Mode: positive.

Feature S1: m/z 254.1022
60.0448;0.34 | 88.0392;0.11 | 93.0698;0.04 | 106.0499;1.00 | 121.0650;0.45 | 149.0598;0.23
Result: Likely formula C12H15NO5 ([M+H]+, ion C12H16NO5+). Likely class: Carboxylic acids and derivatives. Retention time: 1.6 min.
Ranked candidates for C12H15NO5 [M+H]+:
O=C(CCc1ccccc1O)NC(CO)C(=O)O: 0.46
O=C(CCc1ccccc1O)NCC(O)C(=O)O: 0.04
O=C(CCc1cccc(O)c1)NC(CO)C(=O)O (in silico): 0.03
none of these: 0.47
Fragment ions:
149.0598 C9H9O2+
121.0650 C8H9O+
106.0499 C3H8NO3+
93.0698 C7H9+
88.0392 C3H6NO2+
60.0448 C2H6NO+

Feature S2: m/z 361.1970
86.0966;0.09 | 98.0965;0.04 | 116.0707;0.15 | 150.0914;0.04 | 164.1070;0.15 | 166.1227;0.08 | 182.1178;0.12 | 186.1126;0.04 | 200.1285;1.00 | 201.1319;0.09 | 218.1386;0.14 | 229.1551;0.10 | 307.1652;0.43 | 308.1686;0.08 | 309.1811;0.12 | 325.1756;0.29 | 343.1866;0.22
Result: Likely formula C16H28N2O7 ([M+H]+, ion C16H29N2O7+). Retention time: 1.4 min.
Fragment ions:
343.1866 C16H27N2O6+
325.1756 C16H25N2O5+
307.1652 C16H23N2O4+
229.1551 C11H21N2O3+
218.1386 C10H20NO4+
200.1285 C10H18NO3+
186.1126 C9H16NO3+
182.1178 C10H16NO2+
166.1227 C10H16NO+
164.1070 C10H14NO+
150.0914 C9H12NO+
116.0707 C5H10NO2+
98.0965 C6H12N+
86.0966 C5H12N+

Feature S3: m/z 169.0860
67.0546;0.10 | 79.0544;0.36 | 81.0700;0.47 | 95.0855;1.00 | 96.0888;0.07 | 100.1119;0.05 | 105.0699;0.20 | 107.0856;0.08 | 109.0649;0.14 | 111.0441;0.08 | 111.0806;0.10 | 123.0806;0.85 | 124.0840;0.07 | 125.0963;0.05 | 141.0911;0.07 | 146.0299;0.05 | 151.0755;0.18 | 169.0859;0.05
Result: The ion is C9H13O3+. Retention time: 2.4 min.
Fragment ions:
169.0859 precursor
151.0755 C9H11O2+
141.0911 C8H13O2+
125.0963 C8H13O+
123.0806 C8H11O+
111.0806 C7H11O+
111.0441 C6H7O2+
109.0649 C7H9O+
107.0856 C8H11+
105.0699 C8H9+
95.0855 C7H11+
81.0700 C6H9+
79.0544 C6H7+
67.0546 C5H7+

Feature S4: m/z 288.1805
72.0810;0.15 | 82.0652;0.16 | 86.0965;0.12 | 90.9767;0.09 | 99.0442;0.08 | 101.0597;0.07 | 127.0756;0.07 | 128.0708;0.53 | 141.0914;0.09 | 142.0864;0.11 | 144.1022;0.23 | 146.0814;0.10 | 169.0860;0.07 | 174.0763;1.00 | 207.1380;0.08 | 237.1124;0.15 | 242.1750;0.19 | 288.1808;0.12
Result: Likely formula C14H25NO5 ([M+H]+, ion C14H26NO5+). Retention time: 2.5 min.
Fragment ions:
288.1808 precursor
242.1750 C13H24NO3+
207.1380 C13H19O2+
174.0763 C7H12NO4+
169.0860 C9H13O3+
146.0814 C6H12NO3+
144.1022 C7H14NO2+
142.0864 C7H12NO2+
141.0914 C8H13O2+
128.0708 C6H10NO2+
127.0756 C7H11O2+
101.0597 C5H9O2+
99.0442 C5H7O2+
86.0965 C5H12N+
82.0652 C5H8N+
72.0810 C4H10N+

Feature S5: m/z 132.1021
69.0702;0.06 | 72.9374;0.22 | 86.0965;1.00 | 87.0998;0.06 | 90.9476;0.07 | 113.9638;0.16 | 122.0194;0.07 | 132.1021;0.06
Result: Likely formula C6H13NO2 ([M+H]+, ion C6H14NO2+). Retention time: 1.2 min.
Ranked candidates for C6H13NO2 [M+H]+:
Leucine, CC(C)CC(N)C(=O)O: 0.29
Isoleucine, CCC(C)C(N)C(=O)O: 0.12
Norleucine, CCCCC(N)C(=O)O: 0.05
none of these: 0.54
Fragment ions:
132.1021 precursor
86.0965 C5H12N+
69.0702 C5H9+

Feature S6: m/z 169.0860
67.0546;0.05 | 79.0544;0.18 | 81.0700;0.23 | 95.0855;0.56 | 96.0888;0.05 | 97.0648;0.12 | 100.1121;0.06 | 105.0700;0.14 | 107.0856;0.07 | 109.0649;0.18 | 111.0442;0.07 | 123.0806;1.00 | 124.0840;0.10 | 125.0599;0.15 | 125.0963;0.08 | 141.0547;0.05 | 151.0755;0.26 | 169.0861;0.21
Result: The ion is C9H13O3+. Retention time: 2.2 min.
Fragment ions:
169.0861 precursor
151.0755 C9H11O2+
141.0547 C7H9O3+
125.0963 C8H13O+
125.0599 C7H9O2+
123.0806 C8H11O+
111.0442 C6H7O2+
109.0649 C7H9O+
107.0856 C8H11+
105.0700 C8H9+
97.0648 C6H9O+
95.0855 C7H11+
81.0700 C6H9+
79.0544 C6H7+
67.0546 C5H7+

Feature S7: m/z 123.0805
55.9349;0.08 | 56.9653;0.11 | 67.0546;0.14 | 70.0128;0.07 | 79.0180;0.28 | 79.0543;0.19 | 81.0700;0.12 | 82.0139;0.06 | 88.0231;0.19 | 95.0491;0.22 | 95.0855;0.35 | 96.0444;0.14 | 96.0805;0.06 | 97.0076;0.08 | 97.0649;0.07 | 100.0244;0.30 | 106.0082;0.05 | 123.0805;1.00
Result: The ion is C8H11O+. Possibly formed in the source. Retention time: 1.7 min.
Fragment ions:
123.0805 precursor
97.0649 C6H9O+
95.0855 C7H11+
95.0491 C6H7O+
81.0700 C6H9+
79.0543 C6H7+
79.0180 C5H3O+
67.0546 C5H7+

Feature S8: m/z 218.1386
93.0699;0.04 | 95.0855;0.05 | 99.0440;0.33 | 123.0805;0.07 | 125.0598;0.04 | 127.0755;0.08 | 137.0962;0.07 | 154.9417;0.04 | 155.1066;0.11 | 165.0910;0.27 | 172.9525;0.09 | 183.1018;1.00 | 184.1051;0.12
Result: Likely formula C10H16O4 ([M+NH4]+, ion C10H20NO4+). Retention time: 1.5 min.
Ranked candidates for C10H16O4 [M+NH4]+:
6,9-dioxo-decanoic acid, CC(=O)CCC(=O)CCCCC(=O)O: 0.18
none of these: 0.82
Fragment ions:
183.1018 C10H15O3+
165.0910 C10H13O2+
155.1066 C9H15O2+
137.0962 C9H13O+
127.0755 C7H11O2+
125.0598 C7H9O2+
123.0805 C8H11O+
99.0440 C5H7O2+
95.0855 C7H11+
93.0699 C7H9+

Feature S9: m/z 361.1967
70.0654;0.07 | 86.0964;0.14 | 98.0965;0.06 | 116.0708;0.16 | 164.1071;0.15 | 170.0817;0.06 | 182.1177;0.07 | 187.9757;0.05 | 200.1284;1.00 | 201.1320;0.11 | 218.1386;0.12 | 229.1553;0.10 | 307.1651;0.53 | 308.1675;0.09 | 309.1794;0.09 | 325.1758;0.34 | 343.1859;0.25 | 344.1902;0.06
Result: Likely formula C16H28N2O7 ([M+H]+, ion C16H29N2O7+). Likely class: Carboxylic acids and derivatives. Retention time: 1.8 min.
Fragment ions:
343.1859 C16H27N2O6+
325.1758 C16H25N2O5+
307.1651 C16H23N2O4+
229.1553 C11H21N2O3+
218.1386 C10H20NO4+
200.1284 C10H18NO3+
182.1177 C10H16NO2+
170.0817 C8H12NO3+
164.1071 C10H14NO+
116.0708 C5H10NO2+
98.0965 C6H12N+
86.0964 C5H12N+
70.0654 C4H8N+

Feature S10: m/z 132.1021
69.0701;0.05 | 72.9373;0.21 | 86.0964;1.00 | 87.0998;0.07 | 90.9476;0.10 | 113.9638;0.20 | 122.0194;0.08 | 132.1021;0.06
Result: Likely formula C6H13NO2 ([M+H]+, ion C6H14NO2+). Likely class: Carboxylic acids and derivatives. Retention time: 1.4 min.
Ranked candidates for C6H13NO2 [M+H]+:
Leucine, CC(C)CC(N)C(=O)O: 0.29
Isoleucine, CCC(C)C(N)C(=O)O: 0.12
Norleucine, CCCCC(N)C(=O)O: 0.05
none of these: 0.54
Fragment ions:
132.1021 precursor
86.0964 C5H12N+
69.0701 C5H9+

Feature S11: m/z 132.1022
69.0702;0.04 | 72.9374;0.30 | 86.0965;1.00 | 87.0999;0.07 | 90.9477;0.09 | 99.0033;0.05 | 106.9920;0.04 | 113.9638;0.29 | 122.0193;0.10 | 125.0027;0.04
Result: Likely formula C6H13NO2 ([M+H]+, ion C6H14NO2+). Likely class: Carboxylic acids and derivatives. Retention time: 1.8 min.
Ranked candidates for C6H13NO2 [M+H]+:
Leucine, CC(C)CC(N)C(=O)O: 0.29
Isoleucine, CCC(C)C(N)C(=O)O: 0.12
Norleucine, CCCCC(N)C(=O)O: 0.05
none of these: 0.54
Fragment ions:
86.0965 C5H12N+
69.0702 C5H9+

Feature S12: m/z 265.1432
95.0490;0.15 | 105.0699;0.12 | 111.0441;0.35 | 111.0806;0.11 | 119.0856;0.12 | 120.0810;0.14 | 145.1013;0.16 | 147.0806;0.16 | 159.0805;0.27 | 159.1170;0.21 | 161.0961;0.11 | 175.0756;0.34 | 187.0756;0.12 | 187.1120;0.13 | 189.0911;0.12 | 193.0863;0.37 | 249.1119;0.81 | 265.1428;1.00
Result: Precursor ion composition C15H21O4+; no structure assigned. Retention time: 2.5 min.
Fragment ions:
265.1428 precursor
249.1119 C14H17O4+
193.0863 C11H13O3+
189.0911 C12H13O2+
187.1120 C13H15O+
187.0756 C12H11O2+
175.0756 C11H11O2+
161.0961 C11H13O+
159.1170 C12H15+
159.0805 C11H11O+
147.0806 C10H11O+
145.1013 C11H13+
119.0856 C9H11+
111.0806 C7H11O+
111.0441 C6H7O2+
105.0699 C8H9+
95.0490 C6H7O+

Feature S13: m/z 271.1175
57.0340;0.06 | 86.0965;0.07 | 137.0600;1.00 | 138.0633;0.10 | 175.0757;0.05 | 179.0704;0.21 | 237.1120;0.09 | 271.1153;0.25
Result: Likely formula C13H18O6 ([M+H]+, ion C13H19O6+). Retention time: 2.5 min.
Fragment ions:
271.1153 precursor
179.0704 C10H11O3+
175.0757 C11H11O2+
137.0600 C8H9O2+
57.0340 C3H5O+

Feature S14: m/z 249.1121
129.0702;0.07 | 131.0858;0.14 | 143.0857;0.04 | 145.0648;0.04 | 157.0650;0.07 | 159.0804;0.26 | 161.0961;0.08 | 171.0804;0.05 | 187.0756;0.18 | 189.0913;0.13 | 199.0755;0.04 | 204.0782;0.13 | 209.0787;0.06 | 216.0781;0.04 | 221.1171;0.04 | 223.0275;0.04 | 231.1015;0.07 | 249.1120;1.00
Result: The ion is C14H17O4+. Retention time: 2.4 min.
Fragment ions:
249.1120 precursor
231.1015 C14H15O3+
221.1171 C13H17O3+
216.0781 C13H12O3+•
204.0782 C12H12O3+•
199.0755 C13H11O2+
189.0913 C12H13O2+
187.0756 C12H11O2+
171.0804 C12H11O+
161.0961 C11H13O+
159.0804 C11H11O+
157.0650 C11H9O+
145.0648 C10H9O+
143.0857 C11H11+
131.0858 C10H11+
129.0702 C10H9+

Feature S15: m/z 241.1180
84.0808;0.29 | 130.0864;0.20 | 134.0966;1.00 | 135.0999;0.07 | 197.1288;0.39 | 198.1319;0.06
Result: Likely formula C11H16N2O4 ([M+H]+, ion C11H17N2O4+). Likely class: Carboxylic acids and derivatives. Retention time: 1.6 min.
Ranked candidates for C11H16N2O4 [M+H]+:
NC(CCCCn1cccc1C(=O)O)C(=O)O (in silico): 0.12
none of these: 0.88
Fragment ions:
197.1288 C10H17N2O2+
134.0966 C9H12N+
130.0864 C6H12NO2+
84.0808 C5H10N+

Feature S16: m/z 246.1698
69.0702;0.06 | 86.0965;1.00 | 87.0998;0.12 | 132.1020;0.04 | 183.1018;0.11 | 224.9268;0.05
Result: The ion is C12H24NO4+. Retention time: 1.7 min.
Fragment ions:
183.1018 C10H15O3+
132.1020 C6H14NO2+
86.0965 C5H12N+
69.0702 C5H9+

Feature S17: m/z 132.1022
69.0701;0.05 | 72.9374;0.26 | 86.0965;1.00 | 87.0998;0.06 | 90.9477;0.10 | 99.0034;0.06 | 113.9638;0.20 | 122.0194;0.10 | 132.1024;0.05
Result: Likely formula C6H13NO2 ([M+H]+, ion C6H14NO2+). Likely class: Carboxylic acids and derivatives. Retention time: 2.0 min.
Ranked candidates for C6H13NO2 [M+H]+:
Leucine, CC(C)CC(N)C(=O)O: 0.29
Isoleucine, CCC(C)C(N)C(=O)O: 0.12
Norleucine, CCCCC(N)C(=O)O: 0.05
none of these: 0.54
Fragment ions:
132.1024 precursor
86.0965 C5H12N+
69.0701 C5H9+

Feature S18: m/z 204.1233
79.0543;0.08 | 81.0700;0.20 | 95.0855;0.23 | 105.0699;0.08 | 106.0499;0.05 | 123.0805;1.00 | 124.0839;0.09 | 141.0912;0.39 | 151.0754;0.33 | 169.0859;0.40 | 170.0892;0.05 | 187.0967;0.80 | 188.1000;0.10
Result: The ion is C9H18NO4+. Retention time: 2.4 min.
Fragment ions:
187.0967 C9H15O4+
169.0859 C9H13O3+
151.0754 C9H11O2+
141.0912 C8H13O2+
123.0805 C8H11O+
105.0699 C8H9+
95.0855 C7H11+
81.0700 C6H9+
79.0543 C6H7+

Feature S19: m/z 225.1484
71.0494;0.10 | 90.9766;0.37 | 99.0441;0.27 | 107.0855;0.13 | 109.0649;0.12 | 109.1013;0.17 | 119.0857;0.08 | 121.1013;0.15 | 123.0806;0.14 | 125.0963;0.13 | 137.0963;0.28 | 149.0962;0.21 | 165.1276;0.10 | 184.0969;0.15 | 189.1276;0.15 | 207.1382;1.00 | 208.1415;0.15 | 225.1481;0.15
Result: Likely formula C13H20O3 ([M+H]+, ion C13H21O3+). Retention time: 3.0 min.
Fragment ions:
225.1481 precursor
207.1382 C13H19O2+
189.1276 C13H17O+
165.1276 C11H17O+
149.0962 C10H13O+
137.0963 C9H13O+
125.0963 C8H13O+
123.0806 C8H11O+
121.1013 C9H13+
119.0857 C9H11+
109.1013 C8H13+
109.0649 C7H9O+
107.0855 C8H11+
99.0441 C5H7O2+
71.0494 C4H7O+

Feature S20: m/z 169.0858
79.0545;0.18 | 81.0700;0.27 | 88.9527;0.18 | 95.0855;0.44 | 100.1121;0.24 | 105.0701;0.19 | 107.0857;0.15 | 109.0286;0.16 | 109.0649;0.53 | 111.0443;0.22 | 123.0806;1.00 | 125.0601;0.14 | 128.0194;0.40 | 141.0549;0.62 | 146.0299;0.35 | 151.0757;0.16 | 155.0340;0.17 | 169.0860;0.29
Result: The ion is C9H13O3+. Retention time: 1.6 min.
Fragment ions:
169.0860 precursor
151.0757 C9H11O2+
141.0549 C7H9O3+
125.0601 C7H9O2+
123.0806 C8H11O+
111.0443 C6H7O2+
109.0649 C7H9O+
109.0286 C6H5O2+
107.0857 C8H11+
105.0701 C8H9+
95.0855 C7H11+
81.0700 C6H9+
79.0545 C6H7+

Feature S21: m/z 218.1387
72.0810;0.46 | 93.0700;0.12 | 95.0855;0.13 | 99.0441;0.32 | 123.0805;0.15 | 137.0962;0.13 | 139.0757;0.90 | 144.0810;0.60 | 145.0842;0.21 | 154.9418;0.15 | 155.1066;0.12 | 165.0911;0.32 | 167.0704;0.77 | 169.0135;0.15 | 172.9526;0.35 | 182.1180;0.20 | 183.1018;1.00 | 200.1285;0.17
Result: The ion is C10H20NO4+. Retention time: 2.0 min.
Fragment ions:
200.1285 C10H18NO3+
183.1018 C10H15O3+
182.1180 C10H16NO2+
165.0911 C10H13O2+
155.1066 C9H15O2+
139.0757 C8H11O2+
137.0962 C9H13O+
123.0805 C8H11O+
99.0441 C5H7O2+
95.0855 C7H11+
93.0700 C7H9+

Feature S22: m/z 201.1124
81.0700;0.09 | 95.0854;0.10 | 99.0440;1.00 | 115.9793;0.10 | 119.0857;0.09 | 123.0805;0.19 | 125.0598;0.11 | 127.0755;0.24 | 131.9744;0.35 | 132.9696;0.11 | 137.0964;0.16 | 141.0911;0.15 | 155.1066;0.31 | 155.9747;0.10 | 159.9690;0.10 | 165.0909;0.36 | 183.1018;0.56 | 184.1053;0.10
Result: The ion is C10H17O4+. Retention time: 1.6 min.
Fragment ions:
183.1018 C10H15O3+
165.0909 C10H13O2+
155.1066 C9H15O2+
141.0911 C8H13O2+
137.0964 C9H13O+
127.0755 C7H11O2+
125.0598 C7H9O2+
123.0805 C8H11O+
119.0857 C9H11+
99.0440 C5H7O2+
95.0854 C7H11+
81.0700 C6H9+

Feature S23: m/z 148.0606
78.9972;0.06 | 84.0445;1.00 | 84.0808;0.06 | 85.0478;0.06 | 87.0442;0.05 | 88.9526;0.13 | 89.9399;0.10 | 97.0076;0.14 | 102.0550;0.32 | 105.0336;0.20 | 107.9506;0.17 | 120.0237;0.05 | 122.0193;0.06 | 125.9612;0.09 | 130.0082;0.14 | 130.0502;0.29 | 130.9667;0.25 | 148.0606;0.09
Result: glutamic acid, NC(CCC(=O)O)C(=O)O; C5H9NO4, [M+H]+. No standard was run. Likely class: Carboxylic acids and derivatives. Retention time: 1.3 min.
Ranked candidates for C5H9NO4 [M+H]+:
glutamic acid, NC(CCC(=O)O)C(=O)O: 0.93
none of these: 0.07
Fragment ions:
148.0606 precursor
130.0502 C5H8NO3+
102.0550 C4H8NO2+
87.0442 C4H7O2+
84.0445 C4H6NO+

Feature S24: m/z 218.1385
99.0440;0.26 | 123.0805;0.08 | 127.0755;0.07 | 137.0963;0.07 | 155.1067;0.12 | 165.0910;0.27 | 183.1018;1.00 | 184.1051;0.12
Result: Likely formula C10H16O4 ([M+NH4]+, ion C10H20NO4+). Retention time: 1.7 min.
Ranked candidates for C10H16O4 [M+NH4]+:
6,9-dioxo-decanoic acid, CC(=O)CCC(=O)CCCCC(=O)O: 0.18
none of these: 0.82
Fragment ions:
183.1018 C10H15O3+
165.0910 C10H13O2+
155.1067 C9H15O2+
137.0963 C9H13O+
127.0755 C7H11O2+
123.0805 C8H11O+
99.0440 C5H7O2+

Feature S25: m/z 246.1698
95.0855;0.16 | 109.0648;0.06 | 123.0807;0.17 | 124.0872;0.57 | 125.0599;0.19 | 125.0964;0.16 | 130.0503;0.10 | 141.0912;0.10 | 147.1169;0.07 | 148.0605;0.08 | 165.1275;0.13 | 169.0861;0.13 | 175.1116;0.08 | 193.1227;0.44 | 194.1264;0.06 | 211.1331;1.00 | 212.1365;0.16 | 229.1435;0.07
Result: Likely formula C12H20O4 ([M+NH4]+, ion C12H24NO4+). Retention time: 2.7 min.
Fragment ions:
229.1435 C12H21O4+
211.1331 C12H19O3+
193.1227 C12H17O2+
175.1116 C12H15O+
169.0861 C9H13O3+
165.1275 C11H17O+
147.1169 C11H15+
141.0912 C8H13O2+
125.0964 C8H13O+
125.0599 C7H9O2+
123.0807 C8H11O+
109.0648 C7H9O+
95.0855 C7H11+

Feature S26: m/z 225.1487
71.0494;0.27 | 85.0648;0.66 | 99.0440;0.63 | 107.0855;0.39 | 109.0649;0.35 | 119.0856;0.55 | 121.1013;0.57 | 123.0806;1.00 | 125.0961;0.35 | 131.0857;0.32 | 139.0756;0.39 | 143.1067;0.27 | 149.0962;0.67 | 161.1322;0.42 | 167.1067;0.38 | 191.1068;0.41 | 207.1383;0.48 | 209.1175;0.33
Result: The ion is C13H21O3+. Retention time: 2.5 min.
Fragment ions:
209.1175 C12H17O3+
207.1383 C13H19O2+
191.1068 C12H15O2+
167.1067 C10H15O2+
161.1322 C12H17+
149.0962 C10H13O+
143.1067 C8H15O2+
139.0756 C8H11O2+
131.0857 C10H11+
125.0961 C8H13O+
123.0806 C8H11O+
121.1013 C9H13+
119.0856 C9H11+
109.0649 C7H9O+
107.0855 C8H11+
99.0440 C5H7O2+
85.0648 C5H9O+
71.0494 C4H7O+

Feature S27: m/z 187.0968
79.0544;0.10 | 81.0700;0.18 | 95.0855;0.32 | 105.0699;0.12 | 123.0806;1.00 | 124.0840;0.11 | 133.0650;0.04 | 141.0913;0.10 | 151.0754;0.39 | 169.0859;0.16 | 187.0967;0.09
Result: The ion is C9H15O4+. Retention time: 2.2 min.
Fragment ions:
187.0967 precursor
169.0859 C9H13O3+
151.0754 C9H11O2+
141.0913 C8H13O2+
133.0650 C9H9O+
123.0806 C8H11O+
105.0699 C8H9+
95.0855 C7H11+
81.0700 C6H9+
79.0544 C6H7+

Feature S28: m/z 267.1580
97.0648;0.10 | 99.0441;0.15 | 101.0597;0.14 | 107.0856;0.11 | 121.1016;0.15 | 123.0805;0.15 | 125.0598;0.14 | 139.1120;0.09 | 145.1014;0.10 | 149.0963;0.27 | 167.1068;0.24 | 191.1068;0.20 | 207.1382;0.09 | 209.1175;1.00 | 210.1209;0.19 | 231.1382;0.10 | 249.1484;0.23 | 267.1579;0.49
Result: The ion is C15H23O4+. Retention time: 3.0 min.
Fragment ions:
267.1579 precursor
249.1484 C15H21O3+
231.1382 C15H19O2+
209.1175 C12H17O3+
207.1382 C13H19O2+
191.1068 C12H15O2+
167.1068 C10H15O2+
149.0963 C10H13O+
145.1014 C11H13+
139.1120 C9H15O+
125.0598 C7H9O2+
123.0805 C8H11O+
121.1016 C9H13+
107.0856 C8H11+
101.0597 C5H9O2+
99.0441 C5H7O2+
97.0648 C6H9O+

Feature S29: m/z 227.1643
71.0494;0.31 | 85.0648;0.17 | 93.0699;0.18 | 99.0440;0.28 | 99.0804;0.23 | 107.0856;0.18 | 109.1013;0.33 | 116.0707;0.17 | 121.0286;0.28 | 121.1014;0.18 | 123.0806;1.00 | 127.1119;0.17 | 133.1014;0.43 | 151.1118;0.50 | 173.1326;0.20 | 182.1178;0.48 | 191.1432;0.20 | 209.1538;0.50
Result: Likely formula C13H22O3 ([M+H]+, ion C13H23O3+). Retention time: 2.7 min.
Fragment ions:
209.1538 C13H21O2+
191.1432 C13H19O+
173.1326 C13H17+
151.1118 C10H15O+
133.1014 C10H13+
127.1119 C8H15O+
123.0806 C8H11O+
121.1014 C9H13+
109.1013 C8H13+
107.0856 C8H11+
99.0804 C6H11O+
99.0440 C5H7O2+
93.0699 C7H9+
85.0648 C5H9O+
71.0494 C4H7O+

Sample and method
Organism: Homo sapiens
MS platform: Q Exactive
Preparation in this study: Stool extracts, untargeted LC-MS/MS on a Q Exactive, positive mode, 2 µL injection; samples run in two plates with blanks and QC mixes.
Study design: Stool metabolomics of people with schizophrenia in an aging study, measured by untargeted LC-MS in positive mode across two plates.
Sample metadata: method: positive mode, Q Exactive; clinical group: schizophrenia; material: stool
Title: Schizophrenia and aging study
Repository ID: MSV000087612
